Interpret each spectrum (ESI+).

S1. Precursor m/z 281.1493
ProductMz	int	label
70.0655	0.01	C4H8N+
72.0811	0.11	C4H10N+
73.0287	0.01
84.0444	0.01
84.0809	0.02	C5H10N+
85.0285	0.01
86.0964	0.01
87.0441	0.01
91.0542	0.02	C7H7+
98.9754	0.01
100.0755	0.01
105.0698	0.01	C8H9+
107.0492	0.04	C7H7O+
110.0714	0.01
116.9859	0.01
118.0862	0.01
119.0493	0.02	C8H7O+
120.0808	0.05	C8H10N+
133.0649	0.04	C9H9O+
134.0600	0.22	C8H8NO+
136.0757	0.16	C8H10NO+
147.0439	0.02	C9H7O2+
148.0758	0.02	C9H10NO+
158.9966	0.01
165.0549	0.01
176.0707	0.05	C10H10NO2+
182.0805	0.01	C9H12NO3+
191.0390	0.01
200.0435	0.01
217.1265	0.01
219.0182	0.01
235.1441	0.26	C13H19N2O2+
239.0436	0.01
245.1216	0.01
263.1347	0.01
281.1493	1.00	precursor
Call: C14H21N2O4+; most likely C14H20N2O4 as [M+H]+. No structure assigned. (p = 0.80). Elutes at 1.3 min.
Possible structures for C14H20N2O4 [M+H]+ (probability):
CCCNCC(=O)NC(Cc1ccc(O)cc1)C(=O)O 11%
CC(C)NCC(=O)NC(Cc1ccc(O)cc1)C(=O)O 8%
2-(5-aminopentanoylamino)-3-(4-hydroxyphenyl)propanoic acid, NCCCCC(=O)NC(Cc1ccc(O)cc1)C(=O)O 7%
not listed 74%

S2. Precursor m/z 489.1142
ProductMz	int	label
86.0965	0.08	C5H12N+
97.0285	0.02	C5H5O2+
104.1070	0.03	C5H14NO+ choline
112.0506	0.04	C4H6N3O+ (piece *n1ccc(=N)nc1O)
124.9998	0.03	C2H6O4P+
166.0611	0.01	C7H8N3O2+
184.0734	1.00	C5H15NO4P+ phosphocholine head group
226.0824	0.04	C9H12N3O4+ (piece *CC1OC(n2ccc(=N)nc2O)C(O)C1O)
246.0291	0.02
264.0394	0.53
280.0939	0.03
360.0610	0.20
378.0716	0.07
489.1145	0.03	precursor
Call: Citicoline, C14H26N4O11P2, [M+H]+, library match (level 2). SMILES C[N+](C)(C)CCOP(=O)(O)OP(=O)([O-])OCC1OC(n2ccc(=N)nc2O)C(O)C1O. Elutes at 1.4 min.

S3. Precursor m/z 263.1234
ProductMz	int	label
70.0655	0.08	C4H8N+
71.0131	0.03
81.0336	0.02
82.0371	0.02
84.0445	0.14	C4H6NO+
84.0809	1.00	C5H10N+
85.0285	0.02
85.0648	0.02
88.0395	0.04	C3H6NO2+
89.0234	0.05	C3H5O3+
97.0285	0.04
98.0319	0.03
101.1074	0.03
102.0549	0.03
115.0867	0.03
116.0346	0.02
116.0706	0.07	C5H10NO2+
129.1023	0.56	C6H13N2O+
130.0500	0.02
130.0863	0.29	C6H12NO2+
134.0448	0.11	C4H8NO4+
135.0634	0.02
147.1129	0.20	C6H15N2O2+
163.0585	0.02
181.0701	0.07	C6H13O6+
182.0812	0.02
199.1071	0.03
200.0917	0.03
209.0913	0.02
217.0899	0.02
217.1187	0.02
227.0728	0.05
227.1028	0.12	C10H15N2O4+
245.0794	0.06
245.1137	0.06	C10H17N2O5+
263.1233	0.53	precursor
Call: C10H19N2O6+; most likely C10H18N2O6 as [M+H]+. No structure assigned. (p = 1.00). Elutes at 1.4 min.
Possible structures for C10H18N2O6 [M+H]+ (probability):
NCCCCC(NC(=O)CC(O)C(=O)O)C(=O)O 28%
NCCCCC(NC(=O)C(O)CC(=O)O)C(=O)O (in silico) 14%
not listed 58%

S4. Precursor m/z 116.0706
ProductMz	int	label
70.0654	1.00	C4H8N+
74.0239	0.34	C2H4NO2+
74.9378	0.03
92.9482	0.02
93.0367	0.02
116.0707	0.25	precursor
Call: Ion formula C5H10NO2+; adduct and structure open. Likely class: Carboxylic acids and derivatives. (p = 1.00). Elutes at 1.5 min.

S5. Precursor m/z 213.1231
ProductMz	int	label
70.0292	0.03
70.0654	0.62	C4H8N+
81.0448	0.03
84.0446	0.04	C4H6NO+
84.0809	1.00	C5H10N+
86.0964	0.02
87.0998	0.02
88.0758	0.02
98.0600	0.02
98.9842	0.02
110.0713	0.02
114.0550	0.02
115.0868	0.02
116.0707	0.13	C5H10NO2+
122.0713	0.21
124.0544	0.05
124.9998	0.04
125.0710	0.02
126.0034	0.02
126.0373	0.19
140.0711	0.03
142.0500	0.02
146.9968	0.03
164.0231	0.02
168.1016	0.03
168.1216	0.02
170.0810	0.03
173.0429	0.04
190.0024	0.02
195.0766	0.02
195.1130	0.13	C10H15N2O2+
196.0799	0.02
196.0974	0.02
196.1161	0.18
208.0137	0.03
213.1240	0.26	precursor
Call: Ion formula C10H17N2O3+; adduct and structure open. Likely class: Carboxylic acids and derivatives. (p = 0.99). Elutes at 1.4 min.

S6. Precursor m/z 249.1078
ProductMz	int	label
70.0655	0.58	C4H8N+
71.0131	0.04	C3H3O2+
71.0495	0.06	C4H7O+
72.0811	0.01
74.0240	0.02
84.0809	0.03
87.0917	0.01
88.0395	0.02
88.0758	0.03
89.0234	0.06	C3H5O3+
97.0761	0.04
98.0602	0.01
98.9754	0.01
99.0078	0.01
104.0528	0.01
115.0867	1.00	C5H11N2O+
116.0340	0.01
116.0707	0.13	C5H10NO2+
133.0974	0.02
134.0446	0.03
140.0705	0.03
168.0657	0.02
185.0921	0.08	C8H13N2O3+
186.0762	0.04
195.0765	0.03
213.0871	0.37	C9H13N2O4+
214.0715	0.02
231.0974	0.07	C9H15N2O5+
232.0820	0.08	C9H14NO6+
240.0810	0.02
249.1079	0.19	precursor
Call: C9H17N2O6+; most likely C9H16N2O6 as [M+H]+. No structure assigned. Likely class: Carboxylic acids and derivatives. (p = 1.00). Elutes at 1.4 min.
Possible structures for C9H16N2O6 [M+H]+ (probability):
NCCCC(NC(=O)C(O)CC(=O)O)C(=O)O (in silico) 14%
NCCCC(NC(=O)CC(O)C(=O)O)C(=O)O (in silico) 10%
not listed 76%

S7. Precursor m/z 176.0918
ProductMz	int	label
70.0654	0.06
71.0688	0.04
74.0239	0.02
84.0445	0.58	C4H6NO+
84.0809	0.05	C5H10N+
85.0285	0.07	C4H5O2+
86.0602	0.02
102.0549	0.03
112.0757	1.00	C6H10NO+
113.0791	0.03
116.0706	0.03
117.0742	0.01
130.0499	0.10	C5H8NO3+
130.0863	0.75	C6H12NO2+
131.0338	0.03	C5H7O4+
158.0813	0.24	C7H12NO3+
176.0919	0.25	precursor
Call: C7H13NO4, [M+H]+, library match (level 2). SMILES CCNC(CCC(=O)O)C(=O)O. Elutes at 1.3 min.

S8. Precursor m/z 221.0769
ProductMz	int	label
70.0291	0.05	C3H4NO+
70.0654	0.22	C4H8N+
74.0240	0.10	C2H4NO2+
76.0396	0.17	C2H6NO2+
84.0446	0.05	C4H6NO+
85.0760	0.06	C4H9N2+
86.0238	0.10	C3H4NO2+
86.0602	0.20	C4H8NO+
88.0394	1.00	C3H6NO2+
98.9751	0.05
100.0393	0.27	C4H6NO2+
102.0551	0.11	C4H8NO2+
104.1070	0.58
105.0658	0.11	C3H9N2O2+
111.0552	0.07	C5H7N2O+
114.0551	0.16	C5H8NO2+
115.0504	0.12	C4H7N2O2+
116.0343	0.14	C4H6NO3+
128.0342	0.18	C5H6NO3+
129.0658	0.07	C5H9N2O2+
130.0500	0.15	C5H8NO3+
131.0816	0.25	C5H11N2O2+
132.0291	0.08	C4H6NO4+
134.0283	0.12
134.0448	0.51	C4H8NO4+
140.0345	0.13	C6H6NO3+
143.0452	0.13	C5H7N2O3+
146.0448	0.32	C5H8NO4+
157.0609	0.11	C6H9N2O3+
158.0450	0.19	C6H8NO4+
161.0561	0.10	C5H9N2O4+
175.0716	0.58	C6H11N2O4+
186.0401	0.09	C7H8NO5+
203.0664	0.07	C7H11N2O5+
204.0503	0.20	C7H10NO6+
221.0770	0.52	precursor
Call: C7H13N2O6+; most likely C7H12N2O6 as [M+H]+. No structure assigned. Likely class: Carboxylic acids and derivatives. (p = 0.99). Elutes at 1.5 min.
Possible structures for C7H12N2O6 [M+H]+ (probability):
2-[(2-amino-2-carboxyethyl)amino]butanedioic acid, NC(CNC(CC(=O)O)C(=O)O)C(=O)O 49%
not listed 51%

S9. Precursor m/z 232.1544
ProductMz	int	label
70.0655	0.04
71.0495	0.01
72.0810	0.02
84.0445	0.02
84.0809	0.06	C5H10N+
85.0285	1.00	C4H5O2+
85.0649	0.02
85.0842	0.03
86.0601	0.03
86.0965	0.02
87.0442	0.03
87.0998	0.01
128.0705	0.02
129.0283	0.03
140.0708	0.01
144.1021	0.02
152.0706	0.02
168.1021	0.04	C9H14NO2+
173.0809	0.13	C8H13O4+
186.1117	0.02
196.0970	0.03
214.1075	0.06
232.1547	0.27	precursor
Call: Lipid: CAR 4:0 (C11H21NO4, [M+H]+). Elutes at 1.4 min.

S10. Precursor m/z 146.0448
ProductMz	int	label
70.0290	0.01
72.0447	0.19	C3H6NO+
72.0811	0.20
74.0239	0.55	C2H4NO2+
81.0337	0.02
82.0289	0.17	C4H4NO+
82.0652	0.01
83.0494	0.01
84.0445	0.04	C4H6NO+
84.0809	0.04
85.0285	0.04	C4H5O2+
86.0602	0.02
86.0965	0.12
87.0442	0.03
87.0999	0.03
100.0393	1.00	C4H6NO2+
100.0757	0.02
110.0237	0.02
110.0596	0.01
111.0441	0.01
112.1121	0.06
118.0499	0.07	C4H8NO3+
118.9674	0.02
128.0342	0.13	C5H6NO3+
128.0708	0.02
128.1070	0.05
129.1106	0.02
129.1387	0.02
146.0447	0.32	precursor
Call: Ion formula C5H8NO4+; adduct and structure open. May be an in-source fragment. (p = 1.00) Possibly an in-source product of S8. Elutes at 1.5 min.

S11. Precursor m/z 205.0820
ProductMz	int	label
76.0396	0.35	C2H6NO2+
76.0759	0.07	C3H10NO+
84.0446	1.00	C4H6NO+
85.0286	0.03
85.0478	0.02
96.0444	0.04
102.0550	0.03
114.0551	0.05	C5H8NO2+
126.0549	0.02
127.0586	0.03
130.0500	0.60	C5H8NO3+
138.0552	0.03
139.0585	0.08
142.0500	0.46	C6H8NO3+
142.0861	0.03
145.0690	0.02
159.0768	0.01
170.0814	0.02
187.1077	0.02
188.0555	0.23	C7H10NO5+
188.0916	0.03
205.0830	0.04	precursor
Call: C7H13N2O5+; most likely C7H12N2O5 as [M+H]+. No structure assigned. (p = 0.97). Elutes at 1.5 min.
Possible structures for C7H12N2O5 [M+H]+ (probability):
Glutamylglycine, NC(CCC(=O)NCC(=O)O)C(=O)O 11%
glycyl-glutamate, NCC(=O)NC(CCC(=O)O)C(=O)O 9%
not listed 80%

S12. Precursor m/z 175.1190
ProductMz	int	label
70.0655	1.00	C4H8N+
71.0495	0.01
72.0811	0.10	C4H10N+
83.0492	0.01
84.0445	0.04	C4H6NO+
84.0809	0.04	C5H10N+
104.0707	0.02
112.0757	0.29
112.0870	0.06	C5H10N3+
114.1029	0.01
115.0585	0.02
115.0866	0.02
116.0707	0.43	C5H10NO2+
118.0863	0.03
129.1022	0.05
130.0497	0.01
130.0867	0.02
130.0975	0.17	C5H12N3O+
148.1122	0.06
157.1084	0.03
158.0811	0.04
158.0927	0.11	C6H12N3O2+
175.1193	0.36	precursor
Call: Ion formula C6H15N4O2+; adduct and structure open. (p = 1.00). Elutes at 1.3 min.

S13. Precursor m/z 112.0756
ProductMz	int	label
70.0654	0.02
70.9421	0.01
82.0652	0.02
84.0445	1.00	C4H6NO+
84.0809	0.12	C5H10N+
94.0652	0.01
95.0240	0.08
112.0757	0.89	precursor
Call: Ion formula C6H10NO+; adduct and structure open. (p = 1.00). Elutes at 1.4 min.

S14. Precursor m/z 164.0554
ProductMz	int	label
72.0447	0.05	C3H6NO+
74.0239	0.16	C2H4NO2+
82.0289	0.07	C4H4NO+
83.0130	0.02
100.0393	1.00	C4H6NO2+
118.0499	0.30	C4H8NO3+
128.0343	0.01
146.0448	0.12	C5H8NO4+
164.0555	0.05	precursor
Call: Ion formula C5H10NO5+; adduct and structure open. (p = 1.00). Elutes at 1.5 min.

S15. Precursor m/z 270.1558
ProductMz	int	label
70.0654	0.10	C4H8N+
86.0602	0.05	C4H8NO+
86.0966	0.02
97.0760	0.01
98.0601	0.10	C5H8NO+
110.0713	0.04	C5H8N3+
111.0745	0.02
112.0868	0.02
116.0707	0.02
120.0809	0.03
127.0866	0.04
137.0459	0.10	C5H5N4O+
138.0501	0.07
138.1277	0.01
141.0659	0.09	C6H9N2O2+
155.0814	0.03
164.1182	0.03
165.1024	0.14	C9H13N2O+
166.1225	0.02
173.0921	0.02
182.1289	0.02
182.1653	0.01
183.1130	0.13	C9H15N2O2+
183.1492	0.12	C10H19N2O+
192.1130	0.02
193.0970	0.01
202.0600	0.03
210.1239	0.22	C10H16N3O2+
210.1600	0.01
211.1079	1.00	C10H15N2O3+
211.1429	0.27	C9H17N5O+•
228.1346	0.01
236.1029	0.02
253.1296	0.05	C11H17N4O3+
253.1661	0.04
270.1560	0.92	precursor
Call: C11H20N5O3+; most likely C11H19N5O3 as [M+H]+. No structure assigned. (p = 0.93). Elutes at 1.4 min.
Possible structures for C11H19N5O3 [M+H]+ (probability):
N=C(N)NCCCC1NC(=O)C2CC(O)CN2C1=O (in silico) 17%
not listed 83%

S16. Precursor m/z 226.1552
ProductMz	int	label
70.0654	0.16	C4H8N+
83.0606	0.01
84.0809	0.15	C5H10N+
97.0761	0.01
98.0602	0.01
110.0714	0.07	C5H8N3+
112.0758	0.03
125.0710	0.36	C6H9N2O+
129.1023	0.02
153.0660	0.03
154.0737	0.05
156.0770	0.03
167.0816	0.02
180.1136	0.02
181.1337	0.08	C10H17N2O+
209.1287	1.00	C11H17N2O2+
226.1552	0.47	precursor
Call: C11H20N3O2+; most likely C11H19N3O2 as [M+H]+. No structure assigned. (p = 0.82). Elutes at 1.3 min.
Possible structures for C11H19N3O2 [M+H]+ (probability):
NCCCCC1NC(=O)C2CCCN2C1=O 30%
not listed 70%

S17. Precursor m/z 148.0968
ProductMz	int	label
74.0239	0.05	C2H4NO2+
74.0603	0.06	C3H8NO+
76.0218	0.02
84.0445	1.00	C4H6NO+
84.0809	0.01
85.0108	0.06
85.0285	0.03
86.9900	0.03
102.0550	0.38	C4H8NO2+
102.0914	0.12	C5H12NO+
105.0005	0.02
130.0499	0.17
131.0162	0.03
148.0969	0.02	precursor
Call: Ion formula C6H14NO3+; adduct and structure open. Likely class: Carboxylic acids and derivatives. (p = 1.00). Elutes at 1.3 min.

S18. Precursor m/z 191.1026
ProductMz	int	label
70.0291	1.00	C3H4NO+
70.0654	0.12	C4H8N+
74.0239	0.60	C2H4NO2+
76.0395	0.66	C2H6NO2+
84.0445	0.12	C4H6NO+
85.0761	0.01
86.0601	0.05	C4H8NO+
88.0217	0.03
88.0394	0.09	C3H6NO2+
99.0553	0.03
100.0393	0.02
114.0550	0.03
116.0342	0.02
116.0706	0.06	C5H10NO2+
127.0503	0.02
127.0865	0.03
128.0340	0.01
128.0706	0.08	C6H10NO2+
130.0499	0.03
131.0815	0.04
145.0608	0.52	C5H9N2O3+
173.0557	0.01
173.0921	0.02
174.0762	0.07	C7H12NO4+
191.1023	0.02	precursor
Call: C7H15N2O4+; most likely C7H14N2O4 as [M+H]+. No structure assigned. (p = 0.71). Elutes at 1.5 min.

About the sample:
Organism or sample type: Ampelomyces
Acquired on: Q Exactive
Extract: methanol-water (1:1)
Time: 1 month
Material: fungal Mycelia
Method: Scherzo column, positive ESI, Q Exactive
Project: Tomato Endophyte Positive Mode
